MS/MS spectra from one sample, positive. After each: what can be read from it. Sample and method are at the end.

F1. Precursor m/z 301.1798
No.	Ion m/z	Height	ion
1	81.0705	15	C6H9+
2	95.0860	25	C7H11+
3	107.0859	15	C8H11+
4	109.1014	16	C8H13+
5	119.0857	19	C9H11+
6	121.1014	21	C9H13+
7	133.1013	25	C10H13+
8	157.1015	16
9	171.1166	16	C13H15+
10	173.1327	17	C13H17+
11	227.1426	19
12	241.1223	16	C16H17O2+ loss of C3H8O
13	241.1589	19	C17H21O+ loss of C2H4O2
14	251.2004	26
15	255.1369	14
16	255.1746	30	C18H23O+ loss of CH2O2
17	283.1698	41	C19H23O2+ loss of H2O
18	301.1804	100	C19H25O3+ (precursor)
ID: Ion formula C19H25O3+; adduct and structure open. Estimated probability 0.99. It comes off at 579 s.

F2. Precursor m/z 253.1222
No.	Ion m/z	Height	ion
1	91.0548	2
2	105.0339	5	C7H5O+
3	119.0859	2
4	175.0755	81	C11H11O2+ loss of C6H6
5	178.0779	3
6	193.1017	2
7	207.0807	10	C15H11O+ loss of C2H6O
8	220.0884	5
9	235.1118	100	C17H15O+ loss of H2O
10	253.1223	68	C17H17O2+ (precursor)
ID: Ion formula C17H17O2+; adduct and structure open. Estimated probability 1.00. It comes off at 586 s.

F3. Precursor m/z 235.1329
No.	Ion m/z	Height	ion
1	105.0700	4	C8H9+
2	107.0857	4	C8H11+
3	119.0857	6	C9H11+
4	121.1011	5	C9H13+
5	133.1015	8	C10H13+
6	151.0760	7	C9H11O2+ loss of C5H8O
7	161.0601	15	C10H9O2+ loss of C4H10O
8	161.0960	5	C11H13O+ loss of C3H6O2
9	175.0756	5	C11H11O2+ loss of C3H8O
10	175.1119	8	C12H15O+ loss of C2H4O2
11	179.0706	14	C10H11O3+ loss of C4H8
12	189.1277	9	C13H17O+ loss of CH2O2
13	189.1634	5
14	193.0851	4
15	207.1380	6	C13H19O2+ loss of CO
16	217.1225	19	C14H17O2+ loss of H2O
17	217.1583	9
18	235.1326	100	C14H19O3+ (precursor)
ID: Ion C14H19O3+, likely [M+H]+ of C14H18O3; structure open. Estimated probability 0.73. It comes off at 576 s.

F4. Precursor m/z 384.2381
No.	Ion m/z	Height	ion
1	133.1012	16	C10H13+
2	137.0598	15	C8H9O2+
3	139.0755	29	C8H11O2+
4	151.1119	52	C10H15O+
5	167.0704	37	C9H11O3+
6	177.0911	28	C11H13O2+
7	179.1067	33	C11H15O2+
8	195.1016	18	C11H15O3+
9	237.1122	61	C13H17O4+
10	257.1537	15	C17H21O2+
11	271.1692	17
12	275.1644	19	C17H23O3+
13	289.1801	19	C18H25O3+ loss of C2H9NO3
14	299.1642	47	C19H23O3+ loss of CH11NO3
15	307.1919	15	C18H27O4+ loss of C2H7NO2
16	317.1748	100	C19H25O4+ loss of CH9NO2
17	335.1855	68	C19H27O5+ loss of CH7NO
18	349.2019	26	C20H29O5+ loss of H2O + NH3
ID: Ion C20H34NO6+, likely [M+NH4]+ of C20H30O6; structure open. Estimated probability 1.00. It comes off at 583 s.

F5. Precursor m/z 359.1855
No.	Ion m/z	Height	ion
1	95.0860	10	C7H11+
2	107.0860	10	C8H11+
3	119.0860	10	C9H11+
4	121.1016	11	C9H13+
5	157.1015	11
6	159.1172	11	C12H15+
7	171.1164	11
8	253.1065	36
9	253.1595	9	C18H21O+
10	254.1105	100	C20H14+•
11	285.1347	9
12	286.1368	42	C21H18O+•
13	295.2065	9
14	313.1792	12
15	313.2169	10
16	341.1741	13
17	341.2116	19
18	359.1845	26	C21H27O5+ (precursor)
ID: Ion formula C21H27O5+; adduct and structure open. Estimated probability 1.00. It comes off at 594 s.

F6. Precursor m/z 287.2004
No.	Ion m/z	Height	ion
1	107.0860	4	C8H11+
2	121.1014	4	C9H13+
3	133.1012	5	C10H13+
4	157.1013	5
5	159.1168	4	C12H15+
6	165.1275	9	C11H17O+
7	171.1169	6	C13H15+
8	185.1326	3	C14H17+
9	197.1324	4	C15H17+ loss of C4H10O2
10	199.1121	3	C14H15O+ loss of C5H12O
11	213.1637	5	C16H21+ loss of C3H6O2
12	227.1440	3	C16H19O+ loss of C3H8O
13	227.1794	5	C17H23+ loss of C2H4O2
14	237.1637	4	C18H21+ loss of CH6O2
15	255.1744	21	C18H23O+ loss of CH4O
16	257.1900	12	C18H25O+ loss of CH2O
17	269.1897	3
18	287.2003	100	C19H27O2+ (precursor)
ID: Ion formula C19H27O2+; adduct and structure open. Estimated probability 1.00. It comes off at 588 s.

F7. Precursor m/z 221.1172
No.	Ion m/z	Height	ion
1	85.0290	100	C4H5O2+
2	105.0703	11	C8H9+
3	119.0858	23	C9H11+
4	121.1014	8	C9H13+
5	133.1014	49	C10H13+ loss of C3H4O3
6	137.0600	19	C8H9O2+ loss of C5H8O
7	147.1168	19	C11H15+ loss of C2H2O3
8	151.0750	10	C9H11O2+ loss of C4H6O
9	157.1017	14
10	160.0886	10	C11H12O+•
11	161.0962	33	C11H13O+ loss of C2H4O2
12	161.1326	47
13	165.0547	22	C9H9O3+ loss of C4H8
14	175.1118	93	C12H15O+ loss of CH2O2
15	179.1064	9	C11H15O2+ loss of C2H2O
16	193.1223	18	C12H17O2+ loss of CO
17	203.1062	20
18	221.1173	97	C13H17O3+ (precursor)
ID: Ion formula C13H17O3+; adduct and structure open. Estimated probability 1.00. It comes off at 576 s.

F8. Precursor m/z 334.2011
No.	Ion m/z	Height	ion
1	105.0702	8	C8H9+
2	119.0859	3
3	133.1012	3
4	143.0340	11	C6H7O4+
5	157.1014	4
6	171.1168	3
7	175.1482	6	C13H19+
8	201.0912	3
9	215.1068	3
10	225.1637	5	C17H21+
11	227.1796	4	C17H23+
12	243.1743	9	C17H23O+ loss of C2H5NO3
13	253.1587	6	C18H21O+ loss of CH7NO3
14	271.1693	16	C18H23O2+ loss of CH5NO2
15	281.1537	4
16	299.1643	14	C19H23O3+ loss of H2O + NH3
17	317.1748	100	C19H25O4+ loss of NH3
18	334.2037	6	C19H28NO4+ (precursor)
ID: Ion C19H28NO4+, likely [M+NH4]+ of C19H24O4; structure open. Estimated probability 0.99. It comes off at 568 s.

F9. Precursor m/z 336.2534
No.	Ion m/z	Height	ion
1	95.0862	11	C7H11+
2	109.1018	26	C8H13+
3	121.1014	20	C9H13+
4	133.1016	12	C10H13+
5	173.1324	14	C13H17+
6	199.1490	20
7	235.1693	20	C15H23O2+
8	255.1749	15	C18H23O+ loss of C2H11NO2
9	259.1703	20	C17H23O2+ loss of C3H11NO
10	273.1852	56	C18H25O2+ loss of C2H9NO
11	283.1701	13
12	283.2058	37	C20H27O+ loss of 2 H2O + NH3
13	301.1804	48
14	301.2168	100	C20H29O2+ loss of H2O + NH3
15	319.1535	16
16	319.1905	69
17	319.2276	84	C20H31O3+ loss of NH3
18	336.2547	43	C20H34NO3+ (precursor)
ID: Ion C20H34NO3+, likely [M+NH4]+ of C20H30O3; structure open. Estimated probability 0.97. It comes off at 582 s.

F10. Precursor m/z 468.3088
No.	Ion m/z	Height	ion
1	86.0971	17	C5H12N+
2	95.0860	6	C7H11+
3	104.1075	93	C5H14NO+
4	105.0702	4	C8H9+
5	107.0858	4
6	109.0649	4
7	109.1018	4	C8H13+
8	119.0859	4	C9H11+
9	121.1017	6	C9H13+
10	123.0809	3
11	125.0000	4	C2H6O4P+
12	133.1016	5	C10H13+
13	135.1171	4	C10H15+
14	184.0735	100	C5H15NO4P+
15	380.3874	7
16	450.2968	10
17	451.4603	3
18	468.3136	19	C22H47NO7P+ (precursor)
ID: lysophosphatidylcholine; LPC 14:0; C22H46NO7P; [M+H]+. It comes off at 583 s.

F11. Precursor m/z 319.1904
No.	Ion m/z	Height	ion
1	107.0859	29	C8H11+
2	119.0856	35	C9H11+
3	121.1012	22	C9H13+
4	133.1010	24	C10H13+
5	145.1013	32
6	157.1012	35
7	159.1166	28	C12H15+
8	171.1172	29	C13H15+
9	185.1322	30	C14H17+
10	199.1125	23	C14H15O+
11	245.1541	25	C16H21O2+ loss of C3H6O2
12	255.1744	31	C18H23O+ loss of CH2O2 + H2O
13	259.1687	31
14	273.1855	59	C18H25O2+ loss of CH2O2
15	283.1695	39	C19H23O2+ loss of 2 H2O
16	301.1440	26
17	301.1802	84	C19H25O3+ loss of H2O
18	319.1905	100	C19H27O4+ (precursor)
ID: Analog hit: parthenolide | C=C1C(=O)OC2C1CCC(C)=CCCC1(C)OC21 | [M+H]+ | delta +70.0419 | +C4H6O. Likely C19H26O4, observed as [M+H]+. Treat the relationship as a lead only. It comes off at 568 s.

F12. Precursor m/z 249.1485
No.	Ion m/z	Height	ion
1	85.0654	100	C5H9O+
2	95.0859	9	C7H11+
3	107.0496	8	C7H7O+
4	107.0861	8	C8H11+
5	119.0861	10	C9H11+
6	121.1016	8	C9H13+
7	133.1013	12	C10H13+
8	135.0807	34	C9H11O+
9	147.0801	11	C10H11O+
10	147.1172	7	C11H15+
11	149.0600	22	C9H9O2+
12	171.1172	10	C13H15+ loss of C2H6O3
13	175.1117	23	C12H15O+ loss of C3H6O2
14	189.1276	21	C13H17O+ loss of C2H4O2
15	203.1428	11	C14H19O+ loss of CH2O2
16	231.1370	13
17	231.1744	9
18	249.1491	87	C15H21O3+ (precursor)
ID: Ion formula C15H21O3+; adduct and structure open. Estimated probability 1.00. It comes off at 584 s.

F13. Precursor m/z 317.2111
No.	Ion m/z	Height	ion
1	95.0860	27	C7H11+
2	107.0859	49	C8H11+
3	109.1015	37	C8H13+
4	119.0859	29	C9H11+
5	133.1013	35	C10H13+
6	145.1016	40
7	153.0548	30	C8H9O3+
8	157.1012	30
9	159.1171	40	C12H15+
10	171.1170	36	C13H15+
11	173.1330	28	C13H17+
12	197.1328	33	C15H17+
13	239.1419	35
14	257.1544	38	C17H21O2+ loss of C3H8O
15	271.1697	57	C18H23O2+ loss of C2H6O
16	299.1647	66
17	299.2005	80	C20H27O2+ loss of H2O
18	317.2116	100	C20H29O3+ (precursor)
ID: Ion formula C20H29O3+; adduct and structure open. Estimated probability 1.00. It comes off at 587 s.

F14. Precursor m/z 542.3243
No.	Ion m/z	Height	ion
1	81.0706	2
2	86.0971	20	C5H12N+
3	93.0705	3
4	104.1075	87	C5H14NO+
5	107.0861	3
6	109.1013	2
7	119.0857	2
8	125.0002	9	C2H6O4P+
9	184.0735	100	C5H15NO4P+
10	524.3153	6	C28H47NO6P+ loss of H2O
11	542.3304	16	C28H49NO7P+ (precursor)
ID: lysophosphatidylcholine; LPC 20:5; C28H48NO7P; [M+H]+. It comes off at 587 s.

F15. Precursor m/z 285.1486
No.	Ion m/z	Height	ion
1	95.0860	24	C7H11+
2	119.0859	25	C9H11+
3	133.1014	18	C10H13+
4	145.1013	20
5	157.1018	19
6	159.1171	18	C12H15+
7	169.1011	19	C13H13+
8	171.1172	17	C13H15+
9	183.1168	22	C14H15+
10	197.1322	27
11	211.1122	19	C15H15O+ loss of C3H6O2
12	211.1482	22	C16H19+ loss of C2H2O3
13	225.1274	46	C16H17O+ loss of C2H4O2
14	229.0860	100	C14H13O3+ loss of C4H8
15	239.1439	35	C17H19O+ loss of CH2O2
16	267.1386	45	C18H19O2+ loss of H2O
17	267.1746	23
18	285.1490	97	C18H21O3+ (precursor)
ID: Ion formula C18H21O3+; adduct and structure open. Estimated probability 1.00. It comes off at 575 s.

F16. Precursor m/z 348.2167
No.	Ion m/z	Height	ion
1	81.0706	11	C6H9+
2	91.0549	14	C7H7+
3	107.0862	10	C8H11+
4	121.1016	10	C9H13+
5	133.1015	11	C10H13+
6	157.1017	11
7	171.1174	12	C13H15+
8	185.1329	12	C14H17+
9	229.1230	10	C15H17O2+
10	239.1801	16	C18H23+
11	257.1538	11	C17H21O2+ loss of C3H9NO2
12	267.1753	25	C19H23O+ loss of CH7NO3
13	271.1700	23	C18H23O2+ loss of C2H7NO2
14	285.1848	72
15	295.1688	15
16	313.1795	86
17	331.1905	100	C20H27O4+ loss of NH3
18	348.2195	20	C20H30NO4+ (precursor)
ID: Ion C20H30NO4+, likely [M+NH4]+ of C20H26O4; structure open. Estimated probability 0.98. It comes off at 585 s.

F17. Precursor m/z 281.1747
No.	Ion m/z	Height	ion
1	81.0706	42	C6H9+
2	93.0705	22	C7H9+
3	95.0861	48	C7H11+
4	107.0858	30	C8H11+
5	109.1017	40	C8H13+
6	119.0859	25	C9H11+
7	123.1174	23	C9H15+
8	133.1014	23	C10H13+
9	135.1172	22	C10H15+
10	137.0961	35	C9H13O+
11	161.0964	22	C11H13O+
12	179.1069	100	C11H15O2+
13	181.0874	46	C10H13O3+
14	221.1325	22
15	221.1541	78	C14H21O2+ loss of C2H4O2
16	245.1737	65
17	263.1655	50	C16H23O3+ loss of H2O
18	281.1778	25	C16H25O4+ (precursor)
ID: Ion formula C16H25O4+; adduct and structure open. Estimated probability 0.99. It comes off at 597 s.

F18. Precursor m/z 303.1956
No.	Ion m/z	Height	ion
1	95.0861	21	C7H11+
2	107.0861	19	C8H11+
3	119.0861	24	C9H11+
4	121.1013	17	C9H13+
5	133.1014	22	C10H13+
6	145.1014	20
7	157.1022	18
8	159.1167	26	C12H15+
9	173.1321	25	C13H17+
10	187.1121	23	C13H15O+
11	197.1327	19	C15H17+
12	201.1280	23	C14H17O+
13	243.1377	25
14	243.1745	20	C17H23O+ loss of C2H4O2
15	257.1901	41	C18H25O+ loss of CH2O2
16	285.1494	26
17	285.1856	69	C19H25O2+ loss of H2O
18	303.1960	100	C19H27O3+ (precursor)
ID: Ion formula C19H27O3+; adduct and structure open. Estimated probability 1.00. It comes off at 585 s.

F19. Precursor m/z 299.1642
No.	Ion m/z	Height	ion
1	83.0498	6	C5H7O+
2	119.0857	5	C9H11+
3	137.0598	32	C8H9O2+
4	157.1012	5
5	159.0206	16
6	169.1002	5
7	171.1171	8	C13H15+
8	183.1169	5	C14H15+
9	197.0961	11	C14H13O+
10	197.1327	4	C15H17+
11	211.1481	7	C16H19+ loss of C3H4O3
12	215.1068	9	C14H15O2+ loss of C5H8O
13	225.1637	6	C17H21+ loss of C2H2O3
14	239.1073	6	C16H15O2+ loss of C3H8O
15	239.1429	7	C17H19O+ loss of C2H4O2
16	253.1585	14
17	281.1537	13	C19H21O2+ loss of H2O
18	299.1640	100	C19H23O3+ (precursor)
ID: Ion formula C19H23O3+; adduct and structure open. Estimated probability 1.00. It comes off at 569 s.

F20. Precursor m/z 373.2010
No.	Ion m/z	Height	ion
1	93.0705	15	C7H9+
2	95.0861	18	C7H11+
3	107.0857	20	C8H11+
4	109.1018	13	C8H13+
5	119.0862	14	C9H11+
6	121.1018	17	C9H13+
7	157.1016	15
8	159.1171	19	C12H15+
9	171.1172	19	C13H15+
10	173.0965	13	C12H13O+
11	185.1333	14	C14H17+
12	295.1701	14	C20H23O2+ loss of C2H6O3
13	309.1849	20	C21H25O2+ loss of CH2O2 + H2O
14	327.1962	22	C21H27O3+ loss of CH2O2
15	337.1802	19	C22H25O3+ loss of 2 H2O
16	355.1907	32	C22H27O4+ loss of H2O
17	355.2268	14
18	373.2007	100	C22H29O5+ (precursor)
ID: Ion formula C22H29O5+; adduct and structure open. Estimated probability 1.00. It comes off at 582 s.

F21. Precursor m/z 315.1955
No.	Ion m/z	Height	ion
1	81.0705	32	C6H9+
2	93.0704	11	C7H9+
3	95.0861	23	C7H11+
4	105.0340	22	C7H5O+
5	105.0701	11	C8H9+
6	109.1017	12	C8H13+
7	111.0446	11	C6H7O2+
8	121.1017	12	C9H13+
9	133.1016	17	C10H13+
10	145.1012	14
11	149.0599	100	C9H9O2+
12	171.1172	12	C13H15+
13	187.1483	14	C14H19+
14	255.1378	11
15	255.1746	11	C18H23O+ loss of C2H4O2
16	269.1902	23	C19H25O+ loss of CH2O2
17	297.1851	27	C20H25O2+ loss of H2O
18	315.1956	69	C20H27O3+ (precursor)
ID: Formula only (level 4): ion C20H27O3+; adduct uncertain. It comes off at 596 s.

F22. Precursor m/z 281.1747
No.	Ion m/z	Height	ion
1	81.0706	7	C6H9+
2	95.0860	5	C7H11+
3	107.0860	6	C8H11+
4	109.1016	6	C8H13+
5	119.0860	4	C9H11+
6	123.0808	9	C8H11O+
7	145.1013	4
8	165.0910	32	C10H13O2+
9	171.1163	4
10	179.1433	11	C12H19O+
11	203.1066	4	C13H15O2+ loss of C3H10O2
12	207.1016	79	C12H15O3+ loss of C4H10O
13	221.1536	100	C14H21O2+ loss of C2H4O2
14	225.1116	17
15	235.1485	5
16	245.1538	4	C16H21O2+ loss of 2 H2O
17	263.1652	6	C16H23O3+ loss of H2O
18	281.1767	33	C16H25O4+ (precursor)
ID: Ion C16H25O4+, likely [M+H]+ of C16H24O4; structure open. Estimated probability 0.86. It comes off at 576 s.

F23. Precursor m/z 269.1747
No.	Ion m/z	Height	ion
1	81.0705	13	C6H9+
2	93.0706	10	C7H9+
3	95.0858	19	C7H11+
4	107.0858	13	C8H11+
5	109.1015	26	C8H13+
6	119.0861	12	C9H11+
7	121.1016	13	C9H13+
8	135.0807	15	C9H11O+
9	135.1170	10	C10H15+
10	139.0755	17	C8H11O2+
11	149.1332	15	C11H17+
12	171.1171	11	C13H15+ loss of C2H10O4
13	195.1380	100	C12H19O2+ loss of C3H6O2
14	209.1331	17
15	223.1479	13
16	227.1437	12
17	251.1435	13
18	251.1999	17
ID: Ion formula C15H25O4+; adduct and structure open. Estimated probability 0.99. It comes off at 587 s.

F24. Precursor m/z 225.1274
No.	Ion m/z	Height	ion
1	81.0706	4	C6H9+
2	95.0862	8	C7H11+
3	105.0706	5	C8H9+
4	107.0861	4	C8H11+
5	109.1015	5	C8H13+
6	133.1015	5	C10H13+ loss of C6H4O
7	165.0910	13
8	179.1070	4
9	183.1173	5	C14H15+ loss of C2H2O
10	189.1643	4
11	192.0932	11	C15H12+•
12	197.0968	5	C14H13O+ loss of C2H4
13	197.1329	5	C15H17+ loss of CO
14	207.1017	10
15	207.1178	13	C16H15+ loss of H2O
16	207.1746	4
17	210.1042	10	C15H14O+•
18	225.1280	100	C16H17O+ (precursor)
ID: Ion formula C16H17O+; adduct and structure open. Estimated probability 0.98. It comes off at 588 s.

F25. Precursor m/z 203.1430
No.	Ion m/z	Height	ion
1	95.0862	7	C7H11+
2	105.0703	9	C8H9+ loss of C6H10O
3	107.0859	6	C8H11+ loss of C6H8O
4	119.0859	12	C9H11+ loss of C5H8O
5	133.1012	11	C10H13+ loss of C4H6O
6	143.0858	6	C11H11+ loss of C3H8O
7	147.0806	20	C10H11O+ loss of C4H8
8	157.1016	11
9	159.1172	7	C12H15+ loss of C2H4O
10	161.0962	48	C11H13O+ loss of C3H6
11	161.1322	8	C12H17+ loss of C2H2O
12	175.0755	5
13	175.1119	8	C12H15O+ loss of C2H4
14	175.1481	5	C13H19+ loss of CO
15	185.0965	5
16	185.1328	10	C14H17+ loss of H2O
17	188.1195	5
18	203.1432	100	C14H19O+ (precursor)
ID: Ion formula C14H19O+; adduct and structure open. Estimated probability 1.00. It comes off at 573 s.

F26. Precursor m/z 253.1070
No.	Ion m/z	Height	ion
1	81.0705	9	C6H9+
2	95.0861	17	C7H11+
3	105.0705	7	C8H9+
4	119.0859	18	C9H11+
5	121.1015	6	C9H13+
6	123.0444	20	C7H7O2+
7	123.0806	18	C8H11O+
8	137.0598	24	C8H9O2+
9	141.0911	48	C8H13O2+
10	165.0547	100	C9H9O3+ loss of C4H8O2
11	169.1005	9
12	179.1068	80	C11H15O2+ loss of C2H2O3
13	193.1225	11
14	197.0808	15	C10H13O4+ loss of C3H4O
15	197.1537	40
16	207.1012	18
17	221.1173	46
18	235.0943	9
ID: Ion C13H17O5+, likely [M+H]+ of C13H16O5; structure open. Estimated probability 0.93. It comes off at 573 s.

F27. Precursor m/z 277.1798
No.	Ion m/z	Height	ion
1	81.0705	11	C6H9+
2	95.0861	12	C7H11+
3	119.0859	10	C9H11+
4	121.1016	8	C9H13+
5	133.1012	11	C10H13+
6	145.1012	21
7	159.1169	22	C12H15+
8	171.1167	8	C13H15+
9	179.1062	11
10	201.1639	60	C15H21+ loss of C2H4O3
11	217.1220	8
12	217.1588	7	C15H21O+ loss of C2H4O2
13	231.1389	8	C15H19O2+ loss of C2H6O
14	231.1741	10
15	235.1692	88	C15H23O2+ loss of C2H2O
16	259.1319	10
17	259.1699	15	C17H23O2+ loss of H2O
18	277.1803	100	C17H25O3+ (precursor)
ID: Ion formula C17H25O3+; adduct and structure open. Estimated probability 0.99. It comes off at 588 s.

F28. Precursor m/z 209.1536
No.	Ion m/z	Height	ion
1	85.0291	6	C4H5O2+
2	93.0703	1
3	95.0860	1
4	99.0446	12	C5H7O2+
5	107.0859	1
6	109.1016	1
7	111.1173	33	C8H15+ loss of C5H6O2
8	121.1015	1
9	123.1169	1
10	133.1014	1
11	135.1168	1
12	145.1013	1
13	149.0962	1
14	149.1329	1
15	179.1068	1
16	193.1222	1	C12H17O2+ loss of CH4
17	194.1301	1
18	209.1538	100	C13H21O2+ (precursor)
ID: Ion formula C13H21O2+; adduct and structure open. Estimated probability 1.00. It comes off at 596 s.

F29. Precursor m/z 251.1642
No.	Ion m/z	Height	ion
1	95.0496	2
2	121.1013	2
3	139.0391	16	C7H7O3+
4	159.1169	2
5	177.0910	3
6	195.1017	85	C11H15O3+ loss of C4H8
7	205.1228	2
8	209.1170	5	C12H17O3+ loss of C3H6
9	233.1528	3
10	251.1643	100	C15H23O3+ (precursor)
ID: Ion formula C15H23O3+; adduct and structure open. Estimated probability 1.00. It comes off at 583 s.

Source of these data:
Source given for the study: environmental samples
Mass spectrometer: Q Exactive
Study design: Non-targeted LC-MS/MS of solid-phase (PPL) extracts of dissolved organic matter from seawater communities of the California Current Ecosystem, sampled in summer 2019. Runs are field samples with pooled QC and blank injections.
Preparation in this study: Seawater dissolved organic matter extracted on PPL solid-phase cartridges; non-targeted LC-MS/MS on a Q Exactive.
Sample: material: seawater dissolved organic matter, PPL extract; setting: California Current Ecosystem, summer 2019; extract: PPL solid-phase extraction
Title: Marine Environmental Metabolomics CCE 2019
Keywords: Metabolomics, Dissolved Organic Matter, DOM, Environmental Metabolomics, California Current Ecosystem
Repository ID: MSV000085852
